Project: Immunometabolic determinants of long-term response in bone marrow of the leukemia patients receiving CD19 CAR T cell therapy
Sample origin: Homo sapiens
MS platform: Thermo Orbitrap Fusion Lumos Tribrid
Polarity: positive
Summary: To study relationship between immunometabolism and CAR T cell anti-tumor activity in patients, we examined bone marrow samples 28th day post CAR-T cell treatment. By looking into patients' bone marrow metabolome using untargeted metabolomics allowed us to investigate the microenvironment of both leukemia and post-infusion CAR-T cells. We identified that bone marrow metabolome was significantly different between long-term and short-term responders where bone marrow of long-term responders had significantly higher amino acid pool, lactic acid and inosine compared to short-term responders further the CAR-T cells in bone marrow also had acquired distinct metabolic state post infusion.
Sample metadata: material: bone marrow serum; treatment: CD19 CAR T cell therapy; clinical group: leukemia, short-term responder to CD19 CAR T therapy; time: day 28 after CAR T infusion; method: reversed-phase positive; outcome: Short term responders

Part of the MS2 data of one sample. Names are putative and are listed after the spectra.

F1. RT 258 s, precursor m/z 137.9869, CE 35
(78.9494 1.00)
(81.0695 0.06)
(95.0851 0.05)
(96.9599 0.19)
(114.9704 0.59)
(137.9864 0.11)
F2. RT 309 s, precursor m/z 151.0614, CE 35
(42.0336 0.11) (C2H4N+)
(43.0176 0.05) (C2H3O+)
(45.0333 1.00) (C2H5O+)
(55.0288 0.20) (C2H3N2+ loss of C4H4N2O)
(67.0288 0.05) (C3H3N2+ loss of C3H4N2O)
(67.0540 0.04)
(68.9818 0.15)
(82.0135 0.12)
(82.0396 0.17) (C3H4N3+ loss of C3H3NO)
(86.9924 0.23)
(89.0594 0.08)
(94.0396 0.24) (C4H4N3+ loss of C2H3NO)
(95.0851 0.04)
(100.0239 0.15)
(105.0029 0.12)
(110.0083 0.05)
(110.0345 0.55) (C4H4N3O+ loss of C2H3N)
(128.0189 0.12)
(128.0448 0.03)
(151.0610 0.57) (C6H7N4O+ precursor)
F3. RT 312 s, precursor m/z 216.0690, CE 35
(85.0757 0.03)
(92.0491 0.04)
(93.0570 0.04)
(107.0725 0.20) (C7H9N+•)
(122.0597 0.04) (C7H8NO+ loss of C2H6O2S)
(138.0545 1.00) (C7H8NO2+ loss of C2H6OS)
(152.0700 0.03)
(153.0780 0.12) (C8H11NO2+•)
(154.0494 0.03)
(192.9476 0.05)
F4. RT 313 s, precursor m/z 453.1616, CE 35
(123.0661 0.12) (C5H7N4+)
(261.0976 0.05) (C12H13N4O3+)
(262.1055 0.07)
(277.1289 1.00) (C13H17N4O3+)
(453.1609 0.06) (C19H25N4O9+ precursor)
F5. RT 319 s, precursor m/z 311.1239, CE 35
(84.0441 0.62) (C4H6NO+)
(91.0538 0.08) (C7H7+ benzyl/tropylium)
(95.0488 0.05) (C6H7O+ (piece *c1ccc(O)cc1))
(119.0487 0.27) (C8H7O+)
(121.0838 0.05)
(123.0436 0.41) (C7H7O2+)
(130.0494 0.15) (C5H8NO3+)
(136.0752 1.00) (C8H10NO+ tyrosine immonium)
(147.0436 0.21) (C9H7O2+)
(165.0541 0.65) (C9H9O3+ (piece *C(Cc1ccc(O)cc1)C(=O)O))
(182.0807 0.51) (C9H12NO3+)
(202.0855 0.07) (C12H12NO2+)
F6. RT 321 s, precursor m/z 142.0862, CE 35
(41.0384 0.11) (C3H5+)
(42.0336 0.26) (C2H4N+)
(43.0540 0.03)
(44.0493 0.05) (C2H6N+ loss of C5H6O2)
(56.0492 0.04)
(70.0648 1.00) (C4H8N+ loss of C3H4O2)
(72.0804 0.48) (C4H10N+ loss of C3H2O2)
(80.9447 0.15)
(82.9415 0.16)
(114.0909 0.24) (C6H12NO+ loss of CO)
(116.9657 0.05)
(118.9625 0.08)
F7. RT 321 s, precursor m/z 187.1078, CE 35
(41.0384 0.03)
(42.0337 0.10) (C2H4N+)
(44.0493 0.05) (C2H6N+)
(55.9342 0.06)
(70.0648 1.00) (C4H8N+)
(72.0805 0.66) (C4H10N+)
(114.0909 0.68) (C6H12NO+ loss of C2H3NO2)
(124.0753 0.03)
(142.0858 0.85) (C7H12NO2+ loss of CH3NO)
F8. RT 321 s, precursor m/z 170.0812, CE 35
(41.0384 0.06) (C3H5+)
(42.0337 0.17) (C2H4N+)
(44.0493 0.04) (C2H6N+)
(55.9342 0.13)
(70.0648 1.00) (C4H8N+)
(72.0805 0.56) (C4H10N+ loss of C4H2O3)
(96.9605 0.04)
(114.0910 0.49) (C6H12NO+ loss of C2O2)
(114.9711 0.06)
(142.0858 0.30) (C7H12NO2+ loss of CO)
F9. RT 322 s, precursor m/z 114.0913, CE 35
(41.0384 0.18) (C3H5+ loss of C3H7NO)
(42.0337 0.45) (C2H4N+ loss of C4H8O)
(43.0541 0.05) (C3H7+ loss of C3H5NO)
(44.0493 0.09) (C2H6N+ loss of C4H6O)
(57.0332 0.03)
(70.0648 1.00) (C4H8N+ loss of C2H4O)
(71.0288 0.05)
(72.0805 0.40) (C4H10N+ loss of C2H2O)
(72.9368 0.05)
(114.0909 0.09) (C6H12NO+ precursor)
F10. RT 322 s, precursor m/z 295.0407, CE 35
(70.0648 1.00) (C4H8N+)
(96.0804 0.28)
(97.0758 0.03)
(98.9553 0.04)
(116.9657 0.07)
(127.9816 0.06)
(153.9974 0.14) (C2H4NO7+)
(156.9969 0.07) (C2H5O8+)
(168.0128 0.07) (C3H6NO7+)
(170.0285 0.07) (C3H8NO7+)
(184.0078 0.03)
(194.0284 0.04) (C5H8NO7+)
(195.0239 0.42) (C4H7N2O7+)
(196.0443 0.04)
(213.0344 0.29) (C4H9N2O8+ loss of C4H2O2)
(222.0239 0.03)
(239.0501 0.28) (C6H11N2O8+ loss of C2O2)
(267.0450 0.50) (C7H11N2O9+ loss of CO)
(277.0293 0.04) (C8H9N2O9+ loss of H2O)
(295.0399 0.05) (C8H11N2O10+ precursor)
F11. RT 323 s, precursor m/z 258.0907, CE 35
(59.0601 0.08) (C2H7N2+)
(65.0383 0.11) (C5H5+)
(68.0492 0.05) (C4H6N+)
(85.0757 0.24) (C4H9N2+)
(92.0491 1.00) (C6H6N+)
(103.0862 0.66) (C4H11N2O+)
(108.0440 0.89) (C6H6NO+)
(110.0596 0.15) (C6H8NO+)
(156.0109 0.80) (C6H6NO2S+)
(258.0899 0.05) (C10H16N3O3S+ precursor)
F12. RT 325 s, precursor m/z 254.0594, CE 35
(46.0649 0.08) (C2H8N+)
(65.0383 0.13) (C5H5+)
(80.0491 0.05) (C5H6N+)
(87.0438 0.03)
(92.0492 1.00) (C6H6N+)
(93.0570 0.28) (C6H7N+•)
(94.0648 0.04)
(99.0550 0.25) (C4H7N2O+)
(107.0599 0.05) (C6H7N2+)
(108.0440 0.92) (C6H6NO+)
(110.0597 0.14) (C6H8NO+)
(147.0787 0.09)
(156.0109 0.40) (C6H6NO2S+ loss of C4H6N2O)
(160.0864 0.06) (C9H10N3+ loss of CH2O3S)
(254.0590 0.08) (C10H12N3O3S+ precursor)

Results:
F1 (137.9869): No annotation.
F2 (151.0614): Composition C6H7N4O+; not identified further.
F3 (216.0690): C9H14NO3S+; most likely C9H13NO3S as [M+H]+. No structure assigned.
Candidates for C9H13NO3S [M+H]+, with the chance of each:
  3,4-dimethoxy-2-(methylsulfinylmethyl)pyridine, COc1ccnc(CS(C)=O)c1OC, p=0.36
  something else, p=0.64
F4 (453.1616): C19H25N4O9+; most likely C19H24N4O9 as [M+H]+. No structure assigned.
F5 (311.1239): Glutamyltyrosine, C14H18N2O6, [M+H]+, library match (level 2). SMILES NC(CCC(O)=NC(Cc1ccc(O)cc1)C(=O)O)C(=O)O
F6 (142.0862): Composition C7H12NO2+; not identified further. Co-elutes with F7, which gives this ion as a fragment: possibly formed in the source.
F7 (187.1078): C8H15N2O3+; most likely C8H14N2O3 as [M+H]+. No structure assigned.
F8 (170.0812): Best ion formula, uncertain: C8H12NO3+.
F9 (114.0913): Composition C6H12NO+; not identified further. May be an in-source fragment of F6.
F10 (295.0407): Formula only (level 4): C8H10N2O10, [M+H]+.
F11 (258.0907): C10H16N3O3S+; most likely C10H15N3O3S as [M+H]+. No structure assigned.
F12 (254.0594): C10H12N3O3S+; most likely C10H11N3O3S as [M+H]+. No structure assigned.
